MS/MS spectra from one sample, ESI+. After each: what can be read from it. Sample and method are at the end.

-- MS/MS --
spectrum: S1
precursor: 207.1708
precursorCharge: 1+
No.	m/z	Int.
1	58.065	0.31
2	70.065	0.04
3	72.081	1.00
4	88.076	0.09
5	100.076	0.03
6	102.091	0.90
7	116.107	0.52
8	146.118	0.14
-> Ion formula C9H23N2O3+; adduct and structure open. Observed at 0.7 min.
Peak assignments: 146.118 = C7H16NO2+; 116.107 = C6H14NO+; 102.091 = C5H12NO+; 88.076 = C4H10NO+; 72.081 = C4H10N+; 70.065 = C4H8N+; 58.065 = C3H8N+

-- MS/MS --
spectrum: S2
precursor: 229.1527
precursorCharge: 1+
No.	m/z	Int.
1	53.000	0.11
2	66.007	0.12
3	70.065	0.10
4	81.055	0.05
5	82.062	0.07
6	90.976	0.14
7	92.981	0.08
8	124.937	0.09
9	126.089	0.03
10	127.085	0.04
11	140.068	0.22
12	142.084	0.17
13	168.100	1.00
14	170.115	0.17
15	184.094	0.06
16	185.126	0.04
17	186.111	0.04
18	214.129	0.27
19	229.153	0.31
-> Ion formula C9H22N2NaO3+; adduct and structure open. Another ion of the same compound would help confirm this. Observed at 0.7 min.
Peak assignments: 229.153 = precursor; 185.126 = C7H18N2NaO2+; 184.094 = C7H15NNaO3+; 170.115 = C7H17NNaO2+; 168.100 = C7H15NNaO2+; 142.084 = C5H13NNaO2+; 140.068 = C5H11NNaO2+; 82.062 = C3H9NNa+; 70.065 = C4H8N+; 53.000 = CH2NaO+

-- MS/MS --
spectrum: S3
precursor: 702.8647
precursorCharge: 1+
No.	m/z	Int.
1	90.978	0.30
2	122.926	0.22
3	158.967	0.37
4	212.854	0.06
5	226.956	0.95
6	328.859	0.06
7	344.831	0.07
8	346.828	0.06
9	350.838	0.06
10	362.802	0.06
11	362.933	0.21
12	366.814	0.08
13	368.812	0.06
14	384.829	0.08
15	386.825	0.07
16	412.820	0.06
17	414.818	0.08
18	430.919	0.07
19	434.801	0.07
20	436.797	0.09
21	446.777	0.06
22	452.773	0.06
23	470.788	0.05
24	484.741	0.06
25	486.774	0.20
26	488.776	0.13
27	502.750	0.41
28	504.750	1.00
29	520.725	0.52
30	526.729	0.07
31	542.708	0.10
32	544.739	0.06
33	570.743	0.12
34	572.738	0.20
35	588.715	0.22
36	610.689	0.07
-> Unknown. Observed at 0.8 min.

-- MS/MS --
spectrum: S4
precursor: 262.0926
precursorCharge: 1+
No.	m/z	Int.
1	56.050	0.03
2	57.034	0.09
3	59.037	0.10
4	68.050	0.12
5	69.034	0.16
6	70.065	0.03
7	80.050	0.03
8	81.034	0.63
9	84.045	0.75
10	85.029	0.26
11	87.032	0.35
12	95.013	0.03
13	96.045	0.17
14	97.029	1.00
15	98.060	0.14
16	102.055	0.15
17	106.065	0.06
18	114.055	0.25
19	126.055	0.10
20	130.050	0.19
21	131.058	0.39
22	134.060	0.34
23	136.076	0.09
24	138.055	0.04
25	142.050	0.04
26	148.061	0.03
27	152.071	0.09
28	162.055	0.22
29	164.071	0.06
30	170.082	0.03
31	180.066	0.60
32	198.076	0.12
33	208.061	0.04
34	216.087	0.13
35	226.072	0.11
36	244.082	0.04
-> Ion formula C10H16NO7+; adduct and structure open. Observed at 0.8 min.
Candidates for C10H15NO7 [M+H]+, with the chance of each: O=C(O)C1CCC(=O)N1CC1(O)OCC(O)C1O (in silico) (0.07); O=C(O)CCC(C(=O)O)N1CC(O)CC1C(=O)O (0.07); O=C(O)C1CCC(=O)N1CC1OC(O)C(O)C1O (in silico) (0.03); something else (0.83)
Peak assignments: 244.082 = C10H14NO6+; 226.072 = C10H12NO5+; 216.087 = C9H14NO5+; 208.061 = C10H10NO4+; 198.076 = C9H12NO4+; 180.066 = C9H10NO3+; 164.071 = C9H10NO2+; 162.055 = C9H8NO2+; 152.071 = C8H10NO2+; 138.055 = C7H8NO2+; 136.076 = C8H10NO+; 134.060 = C8H8NO+; 130.050 = C5H8NO3+; 126.055 = C6H8NO2+; 114.055 = C5H8NO2+; 106.065 = C7H8N+; 102.055 = C4H8NO2+; 98.060 = C5H8NO+; 97.029 = C5H5O2+; 96.045 = C5H6NO+; 85.029 = C4H5O2+; 84.045 = C4H6NO+; 81.034 = C5H5O+; 69.034 = C4H5O+; 68.050 = C4H6N+; 57.034 = C3H5O+

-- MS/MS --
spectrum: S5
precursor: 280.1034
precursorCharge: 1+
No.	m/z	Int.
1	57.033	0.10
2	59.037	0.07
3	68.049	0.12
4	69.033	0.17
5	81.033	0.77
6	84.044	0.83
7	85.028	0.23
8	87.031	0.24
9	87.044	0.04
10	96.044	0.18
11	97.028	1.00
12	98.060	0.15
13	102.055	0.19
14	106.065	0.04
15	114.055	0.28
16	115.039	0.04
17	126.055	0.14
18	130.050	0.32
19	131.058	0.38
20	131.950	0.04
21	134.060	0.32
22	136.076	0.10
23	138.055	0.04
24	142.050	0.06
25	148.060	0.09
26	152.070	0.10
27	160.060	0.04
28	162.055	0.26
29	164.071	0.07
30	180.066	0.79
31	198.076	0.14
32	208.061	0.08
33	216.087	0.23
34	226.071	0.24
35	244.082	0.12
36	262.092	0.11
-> Likely formula C10H17NO8 ([M+H]+, ion C10H18NO8+). Observed at 0.8 min.
Candidates for C10H17NO8 [M+H]+, with the chance of each: O=C(O)CCC(NCC1(O)OCC(O)C1O)C(=O)O (in silico) (0.07); O=C(O)CCC(NCC(=O)C(O)C(O)CO)C(=O)O (in silico) (0.04); NC(CCC(=O)O)C(=O)OCC1OC(O)C(O)C1O (0.04); something else (0.85)
Peak assignments: 262.092 = C10H16NO7+; 244.082 = C10H14NO6+; 226.071 = C10H12NO5+; 216.087 = C9H14NO5+; 208.061 = C10H10NO4+; 198.076 = C9H12NO4+; 180.066 = C9H10NO3+; 164.071 = C9H10NO2+; 162.055 = C9H8NO2+; 160.060 = C6H10NO4+; 152.070 = C8H10NO2+; 148.060 = C5H10NO4+; 142.050 = C6H8NO3+; 138.055 = C7H8NO2+; 136.076 = C8H10NO+; 134.060 = C8H8NO+; 130.050 = C5H8NO3+; 126.055 = C6H8NO2+; 114.055 = C5H8NO2+; 106.065 = C7H8N+; 102.055 = C4H8NO2+; 98.060 = C5H8NO+; 97.028 = C5H5O2+; 96.044 = C5H6NO+; 85.028 = C4H5O2+; 84.044 = C4H6NO+; 81.033 = C5H5O+; 69.033 = C4H5O+; 68.049 = C4H6N+; 57.033 = C3H5O+

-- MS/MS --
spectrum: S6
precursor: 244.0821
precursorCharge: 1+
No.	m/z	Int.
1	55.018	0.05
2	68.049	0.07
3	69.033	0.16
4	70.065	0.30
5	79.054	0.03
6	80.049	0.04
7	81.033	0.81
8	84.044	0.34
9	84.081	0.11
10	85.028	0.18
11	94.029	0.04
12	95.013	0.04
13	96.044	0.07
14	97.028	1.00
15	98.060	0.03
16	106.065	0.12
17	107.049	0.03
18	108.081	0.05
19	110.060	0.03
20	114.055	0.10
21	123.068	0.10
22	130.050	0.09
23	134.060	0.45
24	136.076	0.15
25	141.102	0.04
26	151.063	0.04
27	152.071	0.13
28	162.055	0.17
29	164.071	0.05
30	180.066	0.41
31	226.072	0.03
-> Ion formula C10H14NO6+; adduct and structure open. Likely class: Carboxylic acids and derivatives. Observed at 0.8 min.
Peak assignments: 180.066 = C9H10NO3+; 164.071 = C9H10NO2+; 162.055 = C9H8NO2+; 152.071 = C8H10NO2+; 136.076 = C8H10NO+; 134.060 = C8H8NO+; 130.050 = C5H8NO3+; 114.055 = C5H8NO2+; 108.081 = C7H10N+; 106.065 = C7H8N+; 97.028 = C5H5O2+; 96.044 = C5H6NO+; 85.028 = C4H5O2+; 84.081 = C5H10N+; 84.044 = C4H6NO+; 81.033 = C5H5O+; 70.065 = C4H8N+; 69.033 = C4H5O+; 68.049 = C4H6N+; 55.018 = C3H3O+

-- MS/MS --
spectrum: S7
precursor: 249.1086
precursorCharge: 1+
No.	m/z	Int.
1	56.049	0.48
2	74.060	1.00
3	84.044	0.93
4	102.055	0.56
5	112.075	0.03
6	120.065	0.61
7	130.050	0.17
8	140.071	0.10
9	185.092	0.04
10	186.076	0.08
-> Ion formula C9H17N2O6+; adduct and structure open. Observed at 0.9 min.
Peak assignments: 186.076 = C8H12NO4+; 185.092 = C8H13N2O3+; 140.071 = C7H10NO2+; 130.050 = C5H8NO3+; 120.065 = C4H10NO3+; 102.055 = C4H8NO2+; 84.044 = C4H6NO+; 74.060 = C3H8NO+; 56.049 = C3H6N+

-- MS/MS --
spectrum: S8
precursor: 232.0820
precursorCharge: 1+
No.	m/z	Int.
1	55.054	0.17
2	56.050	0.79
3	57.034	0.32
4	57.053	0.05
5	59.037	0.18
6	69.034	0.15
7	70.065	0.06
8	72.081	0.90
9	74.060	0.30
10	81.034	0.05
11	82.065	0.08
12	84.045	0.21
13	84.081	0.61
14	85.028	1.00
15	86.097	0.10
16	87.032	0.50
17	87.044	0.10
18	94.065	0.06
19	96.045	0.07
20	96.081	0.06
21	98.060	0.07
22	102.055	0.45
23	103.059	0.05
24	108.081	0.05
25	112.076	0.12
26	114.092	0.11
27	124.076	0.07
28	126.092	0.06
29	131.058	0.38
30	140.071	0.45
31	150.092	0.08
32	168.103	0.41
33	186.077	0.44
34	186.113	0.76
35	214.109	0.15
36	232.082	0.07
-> Ion formula C9H14NO6+; adduct and structure open. Observed at 0.9 min.
Peak assignments: 232.082 = precursor; 186.077 = C8H12NO4+; 140.071 = C7H10NO2+; 126.092 = C7H12NO+; 124.076 = C7H10NO+; 114.092 = C6H12NO+; 112.076 = C6H10NO+; 108.081 = C7H10N+; 102.055 = C4H8NO2+; 98.060 = C5H8NO+; 96.081 = C6H10N+; 96.045 = C5H6NO+; 94.065 = C6H8N+; 87.044 = C4H7O2+; 86.097 = C5H12N+; 85.028 = C4H5O2+; 84.081 = C5H10N+; 84.045 = C4H6NO+; 82.065 = C5H8N+; 81.034 = C5H5O+; 74.060 = C3H8NO+; 72.081 = C4H10N+; 70.065 = C4H8N+; 69.034 = C4H5O+; 57.034 = C3H5O+; 56.050 = C3H6N+; 55.054 = C4H7+

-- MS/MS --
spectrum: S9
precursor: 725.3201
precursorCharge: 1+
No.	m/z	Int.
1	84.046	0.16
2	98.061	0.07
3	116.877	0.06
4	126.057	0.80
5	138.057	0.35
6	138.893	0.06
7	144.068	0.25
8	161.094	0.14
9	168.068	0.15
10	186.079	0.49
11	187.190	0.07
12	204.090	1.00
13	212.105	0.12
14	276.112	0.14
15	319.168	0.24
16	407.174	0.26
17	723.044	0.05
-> No confident match or formula. Observed at 0.9 min.

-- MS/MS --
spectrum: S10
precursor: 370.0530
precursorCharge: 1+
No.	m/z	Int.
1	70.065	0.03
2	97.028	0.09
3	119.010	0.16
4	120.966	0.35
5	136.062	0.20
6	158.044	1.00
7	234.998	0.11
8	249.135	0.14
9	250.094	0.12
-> [M+Na]+ of adenosine 5'-monophosphate (C10H14N5O7P); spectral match. Nc1ncnc2c1ncn2C1OC(COP(=O)(O)O)C(O)C1O. Observed at 1.0 min.
Peak assignments: 158.044 = C5H5N5Na+; 136.062 = C5H6N5+ protonated adenine; 119.010 = C5H4NaO2+; 97.028 = C5H5O2+

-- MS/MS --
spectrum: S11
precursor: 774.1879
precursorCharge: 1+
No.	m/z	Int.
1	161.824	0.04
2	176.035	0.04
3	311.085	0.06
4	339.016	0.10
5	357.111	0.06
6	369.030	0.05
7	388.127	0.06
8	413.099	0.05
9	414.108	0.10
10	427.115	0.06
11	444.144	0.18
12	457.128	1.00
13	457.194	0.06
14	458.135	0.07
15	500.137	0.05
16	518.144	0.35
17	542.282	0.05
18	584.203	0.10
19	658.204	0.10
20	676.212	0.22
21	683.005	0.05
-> Not annotated. Observed at 1.0 min.

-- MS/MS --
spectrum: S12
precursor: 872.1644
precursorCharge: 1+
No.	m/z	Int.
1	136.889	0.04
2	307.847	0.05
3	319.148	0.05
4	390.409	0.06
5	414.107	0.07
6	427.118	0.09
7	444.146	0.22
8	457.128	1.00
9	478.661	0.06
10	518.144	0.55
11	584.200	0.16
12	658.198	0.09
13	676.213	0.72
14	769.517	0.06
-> No annotation. Observed at 1.0 min.

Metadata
Organism or sample type: Burkholderia
Mass spectrometer: Orbitrap ID-X
Preparation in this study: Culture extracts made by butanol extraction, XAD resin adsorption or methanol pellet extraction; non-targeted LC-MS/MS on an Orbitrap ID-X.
Extract: methanol pellet extraction
Medium: M9
Method: Orbitrap ID-X LC-MS/MS
Study: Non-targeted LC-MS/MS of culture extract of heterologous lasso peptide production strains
